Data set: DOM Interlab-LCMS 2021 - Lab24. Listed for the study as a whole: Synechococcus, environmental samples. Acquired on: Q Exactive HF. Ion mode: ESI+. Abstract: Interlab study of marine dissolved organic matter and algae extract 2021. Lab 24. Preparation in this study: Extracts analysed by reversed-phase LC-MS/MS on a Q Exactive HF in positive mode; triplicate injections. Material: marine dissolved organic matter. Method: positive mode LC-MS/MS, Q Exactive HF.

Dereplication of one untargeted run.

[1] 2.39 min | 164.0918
72.044 19 [C3H6NO+ loss of C3H8O3] / 84.044 25 [C4H6NO+ loss of C2H8O3] / 85.028 9 [C4H5O2+ loss of C2H9NO2] / 86.060 10 [C4H8NO+ loss of C2H6O3] / 104.071 9 [C4H10NO2+ loss of C2H4O2]
128.071 17 [C6H10NO2+ loss of 2 H2O] / 132.066 23 [C5H10NO3+ loss of CH4O] / 146.036 20 / 146.081 100 [C6H12NO3+ loss of H2O] / 164.092 43 [C6H14NO4+ precursor]
ID: Ion C6H14NO4+, likely [M+H]+ of C6H13NO4; structure open.

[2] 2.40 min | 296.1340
102.055 10 [C4H8NO2+ loss of C7H14O6] / 116.071 8 [C5H10NO2+ loss of C6H12O6] / 132.066 6 [C5H10NO3+ loss of C6H12O5] / 146.081 8 [C6H12NO3+ loss of C5H10O5] / 210.075 6
228.085 7 / 260.113 15 [C11H18NO6+ loss of 2 H2O] / 264.109 12 [C10H18NO7+ loss of CH4O] / 278.124 53 [C11H20NO7+ loss of H2O] / 296.134 100 [C11H22NO8+ precursor]
ID: Ion C11H22NO8+, likely [M+H]+ of C11H21NO8; structure open.

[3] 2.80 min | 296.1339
80.948 10 / 102.055 9 [C4H8NO2+ loss of C7H14O6] / 116.071 7 [C5H10NO2+ loss of C6H12O6] / 158.081 11 [C7H12NO3+ loss of C4H10O5] / 204.087 8 [C8H14NO5+ loss of C3H8O3]
246.098 8 [C10H16NO6+ loss of CH6O2] / 260.113 9 [C11H18NO6+ loss of 2 H2O] / 264.108 10 [C10H18NO7+ loss of CH4O] / 278.123 49 [C11H20NO7+ loss of H2O] / 296.135 100 [C11H22NO8+ precursor]
ID: Ion C11H22NO8+, likely [M+H]+ of C11H21NO8; structure open.

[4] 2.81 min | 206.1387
87.044 15 [C4H7O2+ loss of C5H13NO2] / 88.047 11 / 98.060 8 [C5H8NO+ loss of C4H12O3] / 112.076 7 [C6H10NO+ loss of C3H10O3] / 132.102 7 [C6H14NO2+ loss of C3H6O2]
170.081 8 / 174.113 29 [C8H16NO3+ loss of CH4O] / 188.091 9 / 188.128 16 [C9H18NO3+ loss of H2O] / 206.139 100 [C9H20NO4+ precursor]
ID: Ion formula C9H20NO4+; adduct and structure open.

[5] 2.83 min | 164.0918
72.044 22 [C3H6NO+ loss of C3H8O3] / 84.044 23 [C4H6NO+ loss of C2H8O3] / 86.060 15 [C4H8NO+ loss of C2H6O3] / 89.060 10 [C4H9O2+ loss of C2H5NO2] / 114.055 13 [C5H8NO2+ loss of CH6O2]
128.071 17 [C6H10NO2+ loss of 2 H2O] / 132.066 28 [C5H10NO3+ loss of CH4O] / 146.036 15 / 146.081 100 [C6H12NO3+ loss of H2O] / 164.092 44 [C6H14NO4+ precursor]
ID: Ion C6H14NO4+, likely [M+H]+ of C6H13NO4; structure open.

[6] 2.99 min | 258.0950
86.096 2 [C5H12N+ loss of C4H5NaO6] / 104.107 20 [C5H14NO+ loss of C4H3NaO5] / 134.008 2 [C3H4NO5+ loss of C6H13NaO] / 184.073 3 [C9H12O4+•] / 188.175 2
217.201 4 / 226.069 3 [C8H13NNaO5+ loss of CH4O] / 240.019 4 / 240.084 3 [C9H15NNaO5+ loss of H2O] / 258.095 100 [C9H17NNaO6+ precursor]
ID: Ion formula C9H17NNaO6+; adduct and structure open. Another ion of the same compound would help confirm this.

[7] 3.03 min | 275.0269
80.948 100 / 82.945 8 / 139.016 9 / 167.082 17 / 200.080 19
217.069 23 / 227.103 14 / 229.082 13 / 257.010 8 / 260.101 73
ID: Not annotated.

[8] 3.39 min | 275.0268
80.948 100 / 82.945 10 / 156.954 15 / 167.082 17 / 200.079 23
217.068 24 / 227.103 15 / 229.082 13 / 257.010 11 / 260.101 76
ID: Not annotated.

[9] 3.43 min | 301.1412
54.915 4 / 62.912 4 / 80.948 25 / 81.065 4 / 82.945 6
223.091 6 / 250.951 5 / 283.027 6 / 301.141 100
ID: Unassigned.

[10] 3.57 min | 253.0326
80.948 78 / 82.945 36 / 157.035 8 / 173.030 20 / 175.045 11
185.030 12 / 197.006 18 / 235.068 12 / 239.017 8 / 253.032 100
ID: No confident match or formula.

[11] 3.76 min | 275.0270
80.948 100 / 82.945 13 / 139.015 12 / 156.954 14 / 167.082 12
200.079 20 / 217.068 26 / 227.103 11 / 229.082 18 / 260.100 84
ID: No annotation.

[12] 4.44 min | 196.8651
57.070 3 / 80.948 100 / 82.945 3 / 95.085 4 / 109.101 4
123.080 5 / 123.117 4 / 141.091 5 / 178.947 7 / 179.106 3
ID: Not annotated.

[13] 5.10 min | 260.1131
152.071 11 [C8H10NO2+ loss of C3H8O4] / 154.086 6 [C8H12NO2+ loss of C3H6O4] / 160.097 6 [C7H14NO3+ loss of C4H4O3] / 182.081 7 [C9H12NO3+ loss of C2H6O3] / 186.076 5 [C8H12NO4+ loss of C3H6O2]
200.092 6 [C9H14NO4+ loss of C2H4O2] / 214.108 23 [C10H16NO4+ loss of CH2O2] / 224.092 10 [C11H14NO4+ loss of 2 H2O] / 245.109 20 / 260.113 100 [C11H18NO6+ precursor]
ID: Ion C11H18NO6+, likely [M+H]+ of C11H17NO6; structure open.

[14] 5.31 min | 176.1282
74.060 12 [C3H8NO+ loss of C5H10O2] / 84.044 32 [C4H6NO+ loss of C4H12O2] / 102.055 8 [C4H8NO2+ loss of C4H10O] / 116.071 50 [C5H10NO2+ loss of C3H8O] / 117.055 38 [C5H9O3+ loss of C3H9N]
118.086 16 [C5H12NO2+ loss of C3H6O] / 144.066 32 / 144.102 42 [C7H14NO2+ loss of CH4O] / 158.081 18 / 176.128 100 [C8H18NO3+ precursor]
ID: Ion C8H18NO3+, likely [M+H]+ of C8H17NO3; structure open.

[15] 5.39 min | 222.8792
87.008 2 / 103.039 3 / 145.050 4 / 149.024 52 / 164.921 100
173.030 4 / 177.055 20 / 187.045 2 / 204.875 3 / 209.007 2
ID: No confident match or formula.

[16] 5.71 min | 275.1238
80.948 11 / 82.945 2 / 139.016 2 / 167.082 2 [C8H11N2O2+ loss of C3H8O4] / 200.079 4 [C8H12N2O4+•]
217.069 4 / 227.103 2 [C10H15N2O4+ loss of CH4O2] / 229.083 2 [C9H13N2O5+ loss of C2H6O] / 260.101 12 [C10H16N2O6+•] / 275.124 100 [C11H19N2O6+ precursor]
ID: Ion C11H19N2O6+, likely [M+H]+ of C11H18N2O6; structure open.
Structure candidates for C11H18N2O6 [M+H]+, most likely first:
  Palythine-serine, COC1=C(NC(CO)C(=O)O)CC(O)(CO)CC1=N: 0.30
  COC1=C(NCO)CC(O)(CO)CC1=NCC(=O)O (in silico): 0.03
  not listed: 0.67

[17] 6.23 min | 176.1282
74.060 9 [C3H8NO+ loss of C5H10O2] / 84.045 20 [C4H6NO+ loss of C4H12O2] / 102.055 9 [C4H8NO2+ loss of C4H10O] / 116.071 27 [C5H10NO2+ loss of C3H8O] / 117.055 37 [C5H9O3+ loss of C3H9N]
118.086 11 [C5H12NO2+ loss of C3H6O] / 144.066 22 / 144.102 33 [C7H14NO2+ loss of CH4O] / 158.081 12 / 176.128 100 [C8H18NO3+ precursor]
ID: Ion C8H18NO3+, likely [M+H]+ of C8H17NO3; structure open.

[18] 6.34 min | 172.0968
68.050 19 [C4H6N+ loss of C4H8O3] / 69.070 6 [C5H9+ loss of C3H5NO3] / 80.050 17 [C5H6N+ loss of C3H8O3] / 98.060 100 [C5H8NO+ loss of C3H6O2] / 112.076 6 [C6H10NO+ loss of C2H4O2]
126.100 6 / 136.120 6 / 154.094 7 / 154.131 5 / 172.097 78 [C8H14NO3+ precursor]
ID: Ion formula C8H14NO3+; adduct and structure open.

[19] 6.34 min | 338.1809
88.076 9 [C4H10NO+] / 98.060 12 [C5H8NO+] / 118.086 12 [C5H12NO2+] / 132.102 8 [C6H14NO2+] / 160.097 38 [C7H14NO3+ loss of C7H14O5]
174.113 34 [C8H16NO3+ loss of C6H12O5] / 192.123 20 [C8H18NO4+ loss of C6H10O4] / 306.155 18 [C13H24NO7+ loss of CH4O] / 320.171 23 [C14H26NO7+ loss of H2O] / 338.181 100 [C14H28NO8+ precursor]
ID: Ion C14H28NO8+, likely [M+H]+ of C14H27NO8; structure open.

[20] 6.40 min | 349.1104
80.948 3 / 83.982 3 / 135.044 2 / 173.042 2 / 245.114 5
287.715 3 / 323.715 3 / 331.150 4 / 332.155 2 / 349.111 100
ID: Unknown.
